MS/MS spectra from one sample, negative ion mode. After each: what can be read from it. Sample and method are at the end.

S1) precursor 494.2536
strong (>30%): 152.996 [C3H6O5P-]
medium (5-30%): 407.220 [C19H36O7P-] 297.243 [C18H33O3-] 171.006 [C3H8O6P-]
weak (<5%): 78.959
ID: Ion formula C22H41NO9P-; adduct and structure open. tR 1.5 min. CE 30.

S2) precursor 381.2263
strong (>30%): 313.238 [C18H33O4-] 223.095 [C10H16NaO4-] 201.113 [C10H17O4-]
medium (5-30%): 317.210 [C18H30NaO3-] 295.228 [C18H31O3-] 129.092 [C7H13O2-] 335.221 [C18H32NaO4-]
weak (<5%): 299.199 277.217 [C18H29O2-] 183.139 [C11H19O2-] 193.085 [C9H14NaO3-] 223.131 195.100 171.103 183.100 297.152
ID: Ion formula C19H34NaO6-; adduct and structure open. This ion alone may not settle the call. tR 1.5 min. CE 30.

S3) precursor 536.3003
strong (>30%): 251.202 [C16H27O2-]
medium (5-30%): 476.278 [C23H43NO7P-]
weak (<5%): 242.079
ID: Ion formula C25H47NO9P-; adduct and structure open. tR 1.5 min. CE 30.

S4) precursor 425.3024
strong (>30%): 425.302 [precursor] 145.062 [C5H9N2O3-] 127.051 [C5H7N2O2-] 363.301 [C22H39N2O2-]
medium (5-30%): 345.292 [C22H37N2O-] 407.291 [C23H39N2O4-] 128.035 [C5H6NO3-] 237.161 [C13H21N2O2-] 313.238 [C18H33O4-] 84.009 [C3H2NO2-] 381.312 [C22H41N2O3-] 109.040 [C5H5N2O-] 221.165 [C13H21N2O-]
weak (<5%): 101.072 [C4H9N2O-] 296.260 [C18H34NO2-] 278.249 [C18H32NO-] 89.024 [C3H5O3-] 171.121 77.891 186.002 84.045
ID: Ion formula C23H41N2O5-; adduct and structure open. tR 1.6 min. CE 30.

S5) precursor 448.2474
strong (>30%): 251.202 [C16H27O2-]
weak (<5%): 312.172 [C16H27NO3P-] 311.169 421.666 196.038 112.985 205.098 246.107
ID: LPE 16:2, C21H40NO7P, [M-H]-; lysophosphatidylethanolamine by its class-specific fragments. Double-bond position and branching are not determined. tR 1.6 min. CE 30.

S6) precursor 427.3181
strong (>30%): 427.318 [precursor] 127.051 [C5H7N2O2-] 365.317 [C22H41N2O2-] 145.062 [C5H9N2O3-]
medium (5-30%): 409.309 [C23H41N2O4-] 112.986 255.197 [C15H27O3-] 363.302 [C22H39N2O2-] 128.035 [C5H6NO3-] 84.009 [C3H2NO2-] 338.194 331.082 196.792 95.029 172.823 96.932
ID: C23H43N2O5-; most likely C23H44N2O5 as [M-H]-. No structure assigned. Class: Carboxylic acids and derivatives. tR 1.6 min. CE 30.
Chance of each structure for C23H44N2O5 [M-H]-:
  CCCCCCC(O)CCCCCCCCCCC(=O)NC(CCC(N)=O)C(=O)O (in silico), p=0.07
  CCCCCCCCC(O)CCCCCCCCC(=O)NC(CCC(N)=O)C(=O)O (in silico), p=0.03
  not listed, p=0.90

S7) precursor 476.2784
strong (>30%): 476.278 [precursor]
medium (5-30%): 152.996 [C3H6O5P-] 171.006 [C3H8O6P-] 78.959 [O3P-] 402.242 [C20H37NO5P-] 279.223 277.217 [C18H29O2-] 278.221
weak (<5%): 96.969 [H2O4P-] 214.049 251.202
ID: Ion formula C23H43NO7P-; adduct and structure open. tR 1.6 min. CE 30.

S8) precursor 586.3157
strong (>30%): 301.217 [C20H29O2-] 257.227 [C19H29-]
medium (5-30%): 526.293 [C27H45NO7P-] 242.080 [C7H17NO6P-] 203.180 [C15H23-] 277.217 [C18H29O2-]
weak (<5%): 224.069 352.697 402.441 400.002
ID: [M+HCOO]- of LPC 20:5, C28H48NO7P (rule-based lipid annotation). tR 1.6 min. CE 30.

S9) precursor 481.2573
strong (>30%): 253.217 [C16H29O2-]
medium (5-30%): 148.830 152.995 [C3H6O5P-] 148.837
weak (<5%): 481.258 [precursor] 148.842 148.854 148.824 148.848 148.813 463.308 148.819 187.097
ID: Lipid: LPG 16:1 (C22H43O9P, [M-H]-). tR 1.7 min. CE 30.

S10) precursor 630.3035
strong (>30%): 112.985 [C2H2NaO4-]
medium (5-30%): 277.217 [C18H29O2-] 278.220
weak (<5%): 314.242 133.014 [C4H5O5-] 315.254 220.875 316.255 363.132 275.120 204.010 442.388 311.168
ID: Ion formula C28H50NNaO11P-; adduct and structure open. This ion alone may not settle the call. tR 1.7 min. CE 30.

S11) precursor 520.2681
strong (>30%): 152.996 [C3H6O5P-]
medium (5-30%): 433.236 [C21H38O7P-] 171.006 [C3H8O6P-]
ID: Ion formula C24H43NO9P-; adduct and structure open. tR 1.8 min. CE 30.

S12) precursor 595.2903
strong (>30%): 279.233 [C18H31O2-] 152.996 [C3H6O5P-] 595.289 [precursor] 315.049 [C9H16O10P-] 241.012 [C6H10O8P-]
medium (5-30%): 223.001 [C6H8O7P-]
weak (<5%): 415.225 [C21H36O6P-] 333.059 171.006 259.022
ID: lysophosphatidylinositol; LPI 18:2; C27H49O12P; [M-H]-. tR 1.8 min. CE 30.

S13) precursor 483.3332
strong (>30%): 483.333 [precursor]
medium (5-30%): 171.103 [C9H15O3-] 465.321 [C27H45O6-]
weak (<5%): 293.212 [C18H29O3-] 311.223 [C18H31O4-] 211.134 [C12H19O3-] 369.173 327.854 398.208 167.036 [C8H7O4-] 183.202 243.893 425.487
ID: Ion formula C27H47O7-; adduct and structure open. tR 1.8 min. CE 30.

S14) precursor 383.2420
strong (>30%): 315.254 [C18H35O4-]
medium (5-30%): 337.236 [C18H34NaO4-] 335.220 [C18H32NaO4-]
weak (<5%): 297.243 [C18H33O3-] 305.210 183.100 307.225 313.239 193.084
ID: Ion formula C19H36NaO6-; adduct and structure open. Class: Fatty Acyls. This ion alone may not settle the call. tR 1.9 min. CE 30.

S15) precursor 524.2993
strong (>30%): 239.202 [C15H27O2-]
medium (5-30%): 464.278 [C22H43NO7P-]
weak (<5%): 152.996 155.000
ID: LPC 15:1, C23H46NO7P, [M+HCOO]-; lysophosphatidylcholine by its class-specific fragments. Double-bond position and branching are not determined. tR 1.9 min. CE 30.

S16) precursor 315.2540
strong (>30%): 315.254 [precursor]
medium (5-30%): 297.244 [C18H33O3-] 313.239
weak (<5%): 279.233 [C18H31O2-] 141.128 [C9H17O-] 127.113 [C8H15O-] 171.103 [C9H15O3-] 171.139 [C10H19O2-] 201.113 [C10H17O4-] 155.108 [C9H15O2-] 157.123 [C9H17O2-] 143.108 [C8H15O2-] 295.228
ID: Ion formula C18H35O4-; adduct and structure open. tR 1.9 min. CE 30.

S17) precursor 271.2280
strong (>30%): 271.228 [precursor]
medium (5-30%): 225.222 [C15H29O-]
weak (<5%): 126.905 253.217 [C16H29O2-] 110.867 240.803
ID: Ion formula C16H31O3-; adduct and structure open. Class: Fatty Acyls. tR 2.0 min. CE 30.

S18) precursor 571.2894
strong (>30%): 152.996 [C3H6O5P-] 571.289 [precursor] 255.233 [C16H31O2-] 315.049 [C9H16O10P-]
medium (5-30%): 241.012 [C6H10O8P-] 223.002 [C6H8O7P-]
weak (<5%): 259.022 171.006 78.959
ID: Lipid: LPI 16:0 (C25H49O12P, [M-H]-). tR 2.0 min. CE 30.

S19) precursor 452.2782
strong (>30%): 452.278 [precursor] 152.996 [C3H6O5P-]
medium (5-30%): 171.006 [C3H8O6P-] 378.241 [C18H37NO5P-] 78.959 [O3P-] 255.224 253.217 [C16H29O2-] 254.221
weak (<5%): 214.048
ID: Ion formula C21H43NO7P-; adduct and structure open. tR 2.0 min. CE 30.

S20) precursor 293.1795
strong (>30%): 293.179 [precursor] 221.155 [C14H21O2-] 96.960 [HO4S-] 236.105 113.097
medium (5-30%): 220.147
weak (<5%): 195.139 249.223 167.108 179.108 139.113 192.116 149.097 232.036 195.175
ID: Neutral formula C14H30O4S ([M-H]-); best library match Myristyl sulfate, SMILES CCCCCCCCCCCCCCOS(=O)(=O)O. The spectrum does not place double bonds or branches. tR 2.1 min. CE 30.

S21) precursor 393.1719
strong (>30%): 325.184 [C18H29O3S-]
weak (<5%): 145.062 127.051 331.277
ID: C19H30NaO5S-; most likely C18H30O3S as [M-H+HCOONa]-. No structure assigned. This ion alone may not settle the call. tR 2.1 min. CE 30.

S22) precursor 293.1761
strong (>30%): 221.155 [C14H21O2-] 236.105 [C13H16O4-•] 220.147 [C14H20O2-•] 293.180
medium (5-30%): 113.097 [C7H13O-] 185.118 [C10H17O3-] 96.960 125.097 [C8H13O-] 249.222 197.118 [C11H17O3-]
weak (<5%): 192.115 167.108 149.097 275.201 195.139 139.112 179.108 141.128
ID: C17H25O4-; most likely C17H26O4 as [M-H]-. No structure assigned. tR 2.2 min. CE 30.
Chance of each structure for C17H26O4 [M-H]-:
  CC(C)(C)C1=CC(O)(CCC(=O)O)C=C(C(C)(C)C)C1=O, p=0.28
  (3,5-ditert-butyl-4-hydroxyphenyl) 3-hydroxypropanoate, CC(C)(C)c1cc(OC(=O)CCO)cc(C(C)(C)C)c1O, p=0.04
  ethyl 2,5-ditert-butyl-3,4-dihydroxybenzoate, CCOC(=O)c1cc(C(C)(C)C)c(O)c(O)c1C(C)(C)C, p=0.04
  not listed, p=0.64

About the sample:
Species: Helicoverpa armigera
MS platform: Thermo Fusion Tribrid Orbitrap
Study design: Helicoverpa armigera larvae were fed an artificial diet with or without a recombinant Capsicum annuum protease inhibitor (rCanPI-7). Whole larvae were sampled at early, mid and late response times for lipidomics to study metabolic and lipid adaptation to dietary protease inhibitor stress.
Time: late response (48 h)
Method: negative mode
Material: whole larvae
Medium: artificial diet
Treatment: artificial diet (control)
Data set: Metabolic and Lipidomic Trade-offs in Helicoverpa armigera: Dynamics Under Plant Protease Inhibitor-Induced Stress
